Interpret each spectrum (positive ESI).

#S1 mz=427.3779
203.128,100% [C10H19O4+];
139.112,44% [C9H15O+];
185.117,25% [C10H17O3+];
121.102,20%;
81.070,10% [C6H9+];
149.097,5% [C10H13O+];
97.065,5% [C6H9O+];
93.071,5% [C7H9+];
97.102,5% [C7H13+];
111.117,4% [C8H15+]
ID: Ion C26H51O4+, likely [M+H]+ of C26H50O4; structure open. Confidence 0.99. tR 13.0 min.
Ranked candidates for C26H50O4 [M+H]+: bis (2ethylhexyl) sebacate, CCCCC(CC)COC(=O)CCCCCCCCC(=O)OCC(CC)CCCC, p=23%; Dioctyl sebacate, CCCCCCCCOC(=O)CCCCCCCCC(=O)OCCCCCCCC, p=9%; 10-O-(2-ethylhexyl) 1-O-octyl decanedioate, CCCCCCCCOC(=O)CCCCCCCCC(=O)OCC(CC)CCCC, p=5%; bis(6-methylheptyl) decanedioate, CC(C)CCCCCOC(=O)CCCCCCCCC(=O)OCCCCCC(C)C, p=4%; something else, p=59%

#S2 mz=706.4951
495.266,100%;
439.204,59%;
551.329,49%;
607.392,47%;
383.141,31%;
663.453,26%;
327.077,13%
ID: No confident match or formula. tR 12.4 min.

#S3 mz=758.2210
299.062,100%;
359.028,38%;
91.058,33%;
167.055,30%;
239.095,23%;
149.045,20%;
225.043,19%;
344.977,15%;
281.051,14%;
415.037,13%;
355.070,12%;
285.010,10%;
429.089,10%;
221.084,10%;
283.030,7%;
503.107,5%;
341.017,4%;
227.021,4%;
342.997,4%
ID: Unassigned. tR 12.5 min.

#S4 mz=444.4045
203.128,100% [C10H19O4+];
139.112,36% [C9H15O+];
185.117,27% [C10H17O3+];
121.101,18%;
81.071,7% [C6H9+];
149.096,5% [C10H13O+];
93.071,4% [C7H9+]
ID: The ion is C26H54NO4+. Confidence 1.00. tR 13.0 min.

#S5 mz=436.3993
89.060,100%;
133.086,47%;
356.285,46%;
195.123,44% [C8H19O5+];
419.373,34%;
85.102,15% [C6H13+];
177.112,13%;
151.097,8% [C6H15O4+];
97.102,7% [C7H13+];
83.086,4% [C6H11+];
107.070,4% [C4H11O3+]
ID: Ion C24H54NO5+, likely [M+NH4]+ of C24H50O5; structure open. Confidence 0.99. tR 11.8 min.
Ranked candidates for C24H50O5 [M+NH4]+: 2-[2-[2-(2-hexadecoxyethoxy)ethoxy]ethoxy]ethanol, CCCCCCCCCCCCCCCCOCCOCCOCCOCCO, p=45%; something else, p=55%

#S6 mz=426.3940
226.217,100% [C14H28NO+];
385.179,44%;
198.186,20% [C12H24NO+];
244.227,18%;
227.201,8% [C14H27O2+];
254.249,6% [C16H32NO+];
380.316,4%
ID: The ion is C26H52NO3+. Confidence 0.96. tR 12.5 min.

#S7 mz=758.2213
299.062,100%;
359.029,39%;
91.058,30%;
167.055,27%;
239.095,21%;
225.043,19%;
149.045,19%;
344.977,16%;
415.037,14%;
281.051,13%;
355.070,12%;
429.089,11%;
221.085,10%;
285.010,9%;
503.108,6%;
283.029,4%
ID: No confident match or formula. tR 12.5 min.

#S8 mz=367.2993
367.300,100% [C26H39O+ precursor];
97.102,15% [C7H13+];
81.071,14% [C6H9+];
157.101,3% [C12H13+];
107.049,3% [C7H7O+];
135.117,3% [C10H15+];
95.086,2% [C7H11+];
109.102,2% [C8H13+];
107.087,2% [C8H11+];
253.194,2%;
349.288,2%;
133.101,2%;
93.070,1% [C7H9+];
329.735,1%;
339.280,1%
ID: The ion is C26H39O+. Class: Steroids and steroid derivatives. Confidence 1.00. tR 12.7 min.

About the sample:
Source given for the study: environmental samples
Mass spectrometer: Q Exactive
Preparation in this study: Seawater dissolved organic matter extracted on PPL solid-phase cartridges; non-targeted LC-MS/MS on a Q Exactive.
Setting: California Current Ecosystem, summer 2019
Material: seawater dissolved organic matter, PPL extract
Extract: PPL solid-phase extraction
Title: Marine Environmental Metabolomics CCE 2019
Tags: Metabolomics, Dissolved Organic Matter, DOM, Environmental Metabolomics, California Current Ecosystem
